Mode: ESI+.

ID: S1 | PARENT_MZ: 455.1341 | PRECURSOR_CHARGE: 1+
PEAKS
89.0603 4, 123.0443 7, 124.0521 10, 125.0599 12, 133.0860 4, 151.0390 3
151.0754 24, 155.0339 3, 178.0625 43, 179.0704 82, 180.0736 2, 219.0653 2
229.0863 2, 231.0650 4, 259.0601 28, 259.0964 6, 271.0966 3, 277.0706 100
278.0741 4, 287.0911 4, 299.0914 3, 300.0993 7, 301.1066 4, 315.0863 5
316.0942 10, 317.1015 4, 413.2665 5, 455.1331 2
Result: Ion formula C24H23O9+; adduct and structure open. (p = 0.95). It comes off at 3100 s.
Assigned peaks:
- 123.0443 C7H7O2+
- 125.0599 C7H9O2+
- 151.0754 C9H11O2+
- 178.0625 C10H10O3+•
- 179.0704 C10H11O3+
- 259.0601 C14H11O5+
- 259.0964 C15H15O4+
- 277.0706 C14H13O6+
- 301.1066 C17H17O5+
- 315.0863 C17H15O6+
- 317.1015 C17H17O6+
- 455.1331 C24H23O9+ precursor

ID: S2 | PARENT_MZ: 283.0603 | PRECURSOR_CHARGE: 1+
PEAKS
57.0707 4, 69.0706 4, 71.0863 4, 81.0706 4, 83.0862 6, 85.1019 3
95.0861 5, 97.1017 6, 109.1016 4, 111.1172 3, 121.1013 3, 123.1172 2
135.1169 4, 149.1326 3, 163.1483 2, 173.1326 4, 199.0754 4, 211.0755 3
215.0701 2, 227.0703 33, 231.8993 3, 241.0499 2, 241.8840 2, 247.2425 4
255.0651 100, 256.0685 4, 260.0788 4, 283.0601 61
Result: Ion formula C16H11O5+; adduct and structure open. (p = 0.98). It comes off at 3102 s.
Assigned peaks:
- 199.0754 C13H11O2+ (loss of C3O3)
- 227.0703 C14H11O3+ (loss of C2O2)
- 255.0651 C15H11O4+ (loss of CO)
- 283.0601 C16H11O5+ precursor

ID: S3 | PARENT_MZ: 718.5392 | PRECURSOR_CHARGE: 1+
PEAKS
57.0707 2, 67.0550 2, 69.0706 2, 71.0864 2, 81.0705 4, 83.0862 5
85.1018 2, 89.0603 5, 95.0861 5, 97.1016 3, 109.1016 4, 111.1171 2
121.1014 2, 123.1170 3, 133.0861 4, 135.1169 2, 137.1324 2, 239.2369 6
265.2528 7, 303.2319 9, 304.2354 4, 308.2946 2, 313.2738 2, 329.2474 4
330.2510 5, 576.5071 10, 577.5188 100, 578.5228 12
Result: Lipid: PE 34:1 (C39H76NO8P, [M+H]+). It comes off at 3104 s.
Assigned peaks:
- 81.0705 C6H9+
- 83.0862 C6H11+
- 95.0861 C7H11+
- 109.1016 C8H13+
- 239.2369 C16H31O+
- 265.2528 C18H33O+
- 303.2319 C20H31O2+
- 329.2474 C22H33O2+
- 577.5188 C37H69O4+

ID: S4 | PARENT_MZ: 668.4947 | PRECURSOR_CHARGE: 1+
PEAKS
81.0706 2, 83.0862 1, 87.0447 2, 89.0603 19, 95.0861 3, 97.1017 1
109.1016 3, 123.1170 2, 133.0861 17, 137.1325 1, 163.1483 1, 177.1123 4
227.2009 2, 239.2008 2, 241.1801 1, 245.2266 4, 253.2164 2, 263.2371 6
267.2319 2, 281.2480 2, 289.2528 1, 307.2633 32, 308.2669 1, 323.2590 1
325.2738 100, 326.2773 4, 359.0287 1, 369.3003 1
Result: Likely formula C34H66O11 ([M+NH4]+, ion C34H70NO11+). (p = 0.91). It comes off at 3105 s.
Assigned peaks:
- 89.0603 C4H9O2+
- 133.0861 C6H13O3+
- 263.2371 C18H31O+
- 307.2633 C20H35O2+
- 325.2738 C20H37O3+

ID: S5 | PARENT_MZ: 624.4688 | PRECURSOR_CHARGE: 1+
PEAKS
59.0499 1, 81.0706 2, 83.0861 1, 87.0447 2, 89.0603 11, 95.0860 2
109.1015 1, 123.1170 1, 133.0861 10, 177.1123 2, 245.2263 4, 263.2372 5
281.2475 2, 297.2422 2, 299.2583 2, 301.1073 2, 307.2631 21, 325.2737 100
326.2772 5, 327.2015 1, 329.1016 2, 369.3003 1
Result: Likely formula C32H62O10 ([M+NH4]+, ion C32H66NO10+). (p = 0.93). It comes off at 3106 s.
Assigned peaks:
- 89.0603 C4H9O2+
- 133.0861 C6H13O3+
- 245.2263 C18H29+
- 263.2372 C18H31O+
- 307.2631 C20H35O2+
- 325.2737 C20H37O3+

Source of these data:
Organism: Aspergillus nidulans
Acquired on: Q Exactive
Preparation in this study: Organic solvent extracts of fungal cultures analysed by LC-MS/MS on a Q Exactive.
Sample: genotype: rpdA knockdown; extract: organic solvent extract; strain: FGSC A4
Dataset: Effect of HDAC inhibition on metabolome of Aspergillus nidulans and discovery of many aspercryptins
